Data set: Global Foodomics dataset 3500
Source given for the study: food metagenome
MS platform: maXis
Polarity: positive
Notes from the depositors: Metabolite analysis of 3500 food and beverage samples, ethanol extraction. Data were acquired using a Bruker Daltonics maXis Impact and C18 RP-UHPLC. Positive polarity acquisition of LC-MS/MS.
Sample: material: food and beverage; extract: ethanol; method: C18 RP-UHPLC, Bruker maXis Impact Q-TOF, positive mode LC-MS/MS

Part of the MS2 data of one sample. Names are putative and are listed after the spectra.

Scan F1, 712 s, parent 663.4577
380.2473   0.05
383.1410   0.06 = C22H24O4P+
409.2664   0.04
409.7696   0.04
438.2858   0.07
439.2072   0.26 = C26H32O4P+
440.2091   0.08
447.2980   0.04
467.3087   0.04
495.2685   1.00 = C30H40O4P+
496.2708   0.28
496.3309   0.06
497.2691   0.05
551.3301   0.69 = C34H48O4P+
552.3347   0.25
553.3355   0.05
607.3937   0.45 = C38H56O4P+
608.3972   0.22
609.4037   0.03 = C38H58O4P+
663.4593   0.14 = precursor
Scan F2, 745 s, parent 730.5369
184.0734   1.00 = C5H15NO4P+
185.0769   0.08
706.1508   0.48
706.4852   0.56
706.8176   0.38
707.1524   0.13
707.4802   0.04
727.4702   0.08
727.9771   0.10
728.4751   0.06
730.5396   0.10 = precursor
Scan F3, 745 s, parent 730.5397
184.0735   1.00 = C5H15NO4P+
185.0780   0.07
706.1478   0.37
706.4830   0.48
706.8140   0.28
707.1519   0.10
707.4836   0.06
727.4724   0.08
727.9730   0.05
728.4835   0.05
730.5381   0.10 = precursor
Scan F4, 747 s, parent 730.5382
184.0394   0.04
184.0735   1.00 = C5H15NO4P+
185.0747   0.05
706.1516   0.30
706.4833   0.33
706.8187   0.19
707.1544   0.09
707.4876   0.04
727.4686   0.07
727.9754   0.05
728.4742   0.04
730.5396   0.11 = precursor
Scan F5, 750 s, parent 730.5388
125.0002   0.03
184.0731   1.00 = C5H15NO4P+
185.0760   0.04
706.1506   0.11
706.4826   0.15
706.8132   0.07
707.1475   0.05
727.4711   0.05
727.9733   0.03
730.5326   0.06 = precursor

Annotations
F1 (663.4577): C42H63O4P, seen as [M+H]+. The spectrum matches Tris(2,4-di-tert-butylphenyl)phosphate, CC(C)(C)c1ccc(OP(=O)(Oc2ccc(C(C)(C)C)cc2C(C)(C)C)Oc2ccc(C(C)(C)C)cc2C(C)(C)C)c(C(C)(C)C)c1 (MSI level 2).
F2 (730.5369): Level 3: PC 32:2 | C40H76NO8P | [M+H]+.
F3 (730.5397): [M+H]+ of PC 32:2, C40H76NO8P (rule-based lipid annotation).
F4 (730.5382): [M+H]+ of PC 32:2, C40H76NO8P (rule-based lipid annotation). Only the total of carbons and double bonds is known.
F5 (730.5388): PC 32:2, C40H76NO8P, [M+H]+; phosphatidylcholine by its class-specific fragments.
